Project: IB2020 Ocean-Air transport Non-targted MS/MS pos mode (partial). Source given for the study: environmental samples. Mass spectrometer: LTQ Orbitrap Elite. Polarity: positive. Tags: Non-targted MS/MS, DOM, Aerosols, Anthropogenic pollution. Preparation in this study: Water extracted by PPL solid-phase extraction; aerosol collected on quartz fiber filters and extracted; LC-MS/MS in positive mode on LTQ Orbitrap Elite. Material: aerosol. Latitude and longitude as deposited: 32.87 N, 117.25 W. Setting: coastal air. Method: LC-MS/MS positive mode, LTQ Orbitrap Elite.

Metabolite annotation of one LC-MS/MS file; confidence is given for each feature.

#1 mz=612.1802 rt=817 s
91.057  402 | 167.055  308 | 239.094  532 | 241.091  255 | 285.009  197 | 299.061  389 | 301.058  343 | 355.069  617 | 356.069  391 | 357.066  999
No confident match or formula.

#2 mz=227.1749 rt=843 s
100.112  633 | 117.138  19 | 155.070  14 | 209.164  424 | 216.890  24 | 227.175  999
Ion formula C12H23N2O2+; adduct and structure open.

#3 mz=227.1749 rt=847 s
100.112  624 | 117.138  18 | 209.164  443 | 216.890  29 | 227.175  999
Ion formula C12H23N2O2+; adduct and structure open.

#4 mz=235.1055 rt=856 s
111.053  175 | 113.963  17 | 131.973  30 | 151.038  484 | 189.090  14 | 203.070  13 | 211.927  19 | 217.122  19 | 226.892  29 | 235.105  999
Unknown.

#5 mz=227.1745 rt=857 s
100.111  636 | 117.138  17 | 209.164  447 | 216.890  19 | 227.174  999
Ion formula C12H23N2O2+; adduct and structure open.

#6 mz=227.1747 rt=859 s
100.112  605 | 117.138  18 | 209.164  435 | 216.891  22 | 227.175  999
Likely formula C12H22N2O2 ([M+H]+, ion C12H23N2O2+).
Structure candidates for C12H22N2O2 [M+H]+, most likely first: 1,8-diazacyclotetradecane-2,7-dione, O=C1CCCCC(=O)NCCCCCCN1: 43% | not listed: 57%

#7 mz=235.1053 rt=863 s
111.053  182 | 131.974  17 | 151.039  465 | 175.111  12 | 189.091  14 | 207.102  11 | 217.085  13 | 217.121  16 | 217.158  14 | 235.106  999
Unknown.

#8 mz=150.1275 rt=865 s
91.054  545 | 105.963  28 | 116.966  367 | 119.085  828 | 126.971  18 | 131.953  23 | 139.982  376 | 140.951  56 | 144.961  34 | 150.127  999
Ion formula C10H16N+; adduct and structure open.

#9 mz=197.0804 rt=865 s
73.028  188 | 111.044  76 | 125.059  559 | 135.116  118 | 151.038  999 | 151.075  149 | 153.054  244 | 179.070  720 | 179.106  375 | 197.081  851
Likely formula C10H12O4 ([M+H]+, ion C10H13O4+).
Structure candidates for C10H12O4 [M+H]+, most likely first: beta-Hydroxypropiovanillone, COc1cc(C(=O)CCO)ccc1O: 18% | 2,4'-dihydroxy-3'-methoxypropiophenone, COc1cc(C(=O)C(C)O)ccc1O: 4% | not listed: 78%

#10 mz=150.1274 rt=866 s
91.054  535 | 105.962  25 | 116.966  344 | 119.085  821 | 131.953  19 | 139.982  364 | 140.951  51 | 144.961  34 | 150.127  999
Ion formula C10H16N+; adduct and structure open.

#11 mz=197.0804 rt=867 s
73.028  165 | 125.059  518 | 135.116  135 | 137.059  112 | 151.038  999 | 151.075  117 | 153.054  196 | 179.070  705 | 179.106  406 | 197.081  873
Likely formula C10H12O4 ([M+H]+, ion C10H13O4+).

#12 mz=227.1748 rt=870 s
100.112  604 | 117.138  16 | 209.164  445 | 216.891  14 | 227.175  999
Ion formula C12H23N2O2+; adduct and structure open.

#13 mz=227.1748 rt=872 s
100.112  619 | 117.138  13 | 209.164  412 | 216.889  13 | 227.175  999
Ion formula C12H23N2O2+; adduct and structure open.

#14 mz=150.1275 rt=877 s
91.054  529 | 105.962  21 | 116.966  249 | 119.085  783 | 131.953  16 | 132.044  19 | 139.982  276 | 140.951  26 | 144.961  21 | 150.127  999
Ion formula C10H16N+; adduct and structure open.

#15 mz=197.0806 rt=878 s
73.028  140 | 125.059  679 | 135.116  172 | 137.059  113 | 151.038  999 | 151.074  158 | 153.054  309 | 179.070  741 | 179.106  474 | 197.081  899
Likely formula C10H12O4 ([M+H]+, ion C10H13O4+).
Structure candidates for C10H12O4 [M+H]+, most likely first: beta-Hydroxypropiovanillone, COc1cc(C(=O)CCO)ccc1O: 18% | 2,4'-dihydroxy-3'-methoxypropiophenone, COc1cc(C(=O)C(C)O)ccc1O: 4% | not listed: 78%

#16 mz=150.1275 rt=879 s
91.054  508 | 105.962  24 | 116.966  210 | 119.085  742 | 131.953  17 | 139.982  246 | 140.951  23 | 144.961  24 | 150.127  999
Ion formula C10H16N+; adduct and structure open.

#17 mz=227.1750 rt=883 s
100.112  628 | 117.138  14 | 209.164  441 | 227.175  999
Ion formula C12H23N2O2+; adduct and structure open.

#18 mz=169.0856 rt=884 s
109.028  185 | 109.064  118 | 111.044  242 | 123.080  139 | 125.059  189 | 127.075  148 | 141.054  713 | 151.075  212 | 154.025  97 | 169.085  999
Likely formula C9H12O3 ([M+H]+, ion C9H13O3+).

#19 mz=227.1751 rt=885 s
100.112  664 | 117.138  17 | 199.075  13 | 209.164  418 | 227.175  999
Ion formula C12H23N2O2+; adduct and structure open.

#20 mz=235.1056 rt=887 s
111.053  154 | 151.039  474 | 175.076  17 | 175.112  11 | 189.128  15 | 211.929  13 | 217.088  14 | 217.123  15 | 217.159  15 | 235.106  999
No confident match or formula.

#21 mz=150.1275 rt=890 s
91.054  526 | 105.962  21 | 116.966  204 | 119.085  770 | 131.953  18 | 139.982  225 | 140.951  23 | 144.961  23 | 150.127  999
Ion formula C10H16N+; adduct and structure open. Likely class: Benzene and substituted derivatives.

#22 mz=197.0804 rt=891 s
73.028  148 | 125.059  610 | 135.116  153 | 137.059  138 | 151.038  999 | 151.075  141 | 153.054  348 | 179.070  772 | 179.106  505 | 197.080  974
Likely formula C10H12O4 ([M+H]+, ion C10H13O4+).

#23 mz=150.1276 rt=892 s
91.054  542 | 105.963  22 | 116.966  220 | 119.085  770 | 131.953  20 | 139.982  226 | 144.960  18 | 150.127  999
Ion formula C10H16N+; adduct and structure open.

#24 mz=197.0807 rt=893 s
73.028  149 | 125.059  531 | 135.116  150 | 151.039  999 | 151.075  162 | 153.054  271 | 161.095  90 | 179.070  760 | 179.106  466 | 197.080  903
Likely formula C10H12O4 ([M+H]+, ion C10H13O4+).

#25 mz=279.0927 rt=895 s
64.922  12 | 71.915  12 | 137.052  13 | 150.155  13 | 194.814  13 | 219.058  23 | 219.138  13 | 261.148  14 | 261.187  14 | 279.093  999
No confident match or formula.

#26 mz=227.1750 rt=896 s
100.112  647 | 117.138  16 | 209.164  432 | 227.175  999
Ion formula C12H23N2O2+; adduct and structure open.

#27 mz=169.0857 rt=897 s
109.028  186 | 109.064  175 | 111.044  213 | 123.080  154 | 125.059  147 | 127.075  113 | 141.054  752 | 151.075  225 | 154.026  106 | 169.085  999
Ion formula C9H13O3+; adduct and structure open.

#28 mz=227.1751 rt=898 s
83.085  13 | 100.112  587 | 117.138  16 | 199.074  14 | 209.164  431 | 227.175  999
Ion formula C12H23N2O2+; adduct and structure open.

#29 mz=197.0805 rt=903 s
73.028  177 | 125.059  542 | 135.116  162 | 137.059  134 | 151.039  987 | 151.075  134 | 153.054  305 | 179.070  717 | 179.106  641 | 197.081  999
Likely formula C10H12O4 ([M+H]+, ion C10H13O4+).
Structure candidates for C10H12O4 [M+H]+, most likely first: beta-Hydroxypropiovanillone, COc1cc(C(=O)CCO)ccc1O: 18% | 2,4'-dihydroxy-3'-methoxypropiophenone, COc1cc(C(=O)C(C)O)ccc1O: 4% | not listed: 78%

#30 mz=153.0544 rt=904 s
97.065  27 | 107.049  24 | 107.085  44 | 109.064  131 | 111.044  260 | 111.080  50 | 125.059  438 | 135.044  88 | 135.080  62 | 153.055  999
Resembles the [M+H-H2O]+ spectrum of 3,4-Dihydroxymandelic acid (O=C(O)C(O)c1ccc(O)c(O)c1, m/z 167.0339); the precursor differs by +H2 -O. That gives C8H9O3+. The formula is firmer than the structure. Co-elutes with 29, which gives this ion as a fragment: possibly formed in the source.

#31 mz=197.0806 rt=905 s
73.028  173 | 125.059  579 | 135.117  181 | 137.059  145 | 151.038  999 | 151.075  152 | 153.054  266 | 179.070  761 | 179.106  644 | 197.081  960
Likely formula C10H12O4 ([M+H]+, ion C10H13O4+).
Structure candidates for C10H12O4 [M+H]+, most likely first: beta-Hydroxypropiovanillone, COc1cc(C(=O)CCO)ccc1O: 18% | 2,4'-dihydroxy-3'-methoxypropiophenone, COc1cc(C(=O)C(C)O)ccc1O: 4% | not listed: 78%

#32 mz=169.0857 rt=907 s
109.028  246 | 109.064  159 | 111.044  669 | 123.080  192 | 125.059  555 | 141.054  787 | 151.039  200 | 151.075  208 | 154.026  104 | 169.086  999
Likely formula C9H12O3 ([M+H]+, ion C9H13O3+).

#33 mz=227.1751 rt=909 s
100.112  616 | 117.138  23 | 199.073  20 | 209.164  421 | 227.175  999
Ion formula C12H23N2O2+; adduct and structure open.

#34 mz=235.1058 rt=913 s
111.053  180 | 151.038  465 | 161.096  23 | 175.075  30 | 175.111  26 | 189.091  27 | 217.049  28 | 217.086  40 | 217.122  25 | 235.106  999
Unassigned.

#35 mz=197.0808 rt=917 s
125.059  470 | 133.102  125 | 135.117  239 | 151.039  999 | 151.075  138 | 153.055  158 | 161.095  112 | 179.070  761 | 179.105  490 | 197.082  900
Likely formula C10H12O4 ([M+H]+, ion C10H13O4+).
Structure candidates for C10H12O4 [M+H]+, most likely first: beta-Hydroxypropiovanillone, COc1cc(C(=O)CCO)ccc1O: 18% | 2,4'-dihydroxy-3'-methoxypropiophenone, COc1cc(C(=O)C(C)O)ccc1O: 4% | not listed: 78%

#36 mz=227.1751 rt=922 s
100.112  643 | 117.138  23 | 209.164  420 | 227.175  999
Ion formula C12H23N2O2+; adduct and structure open.

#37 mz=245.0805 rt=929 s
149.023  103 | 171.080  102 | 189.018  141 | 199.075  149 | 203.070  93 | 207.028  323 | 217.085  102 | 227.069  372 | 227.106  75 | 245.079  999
Ion formula C14H13O4+; adduct and structure open.

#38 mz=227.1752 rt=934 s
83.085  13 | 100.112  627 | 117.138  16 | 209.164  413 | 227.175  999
Ion formula C12H23N2O2+; adduct and structure open.
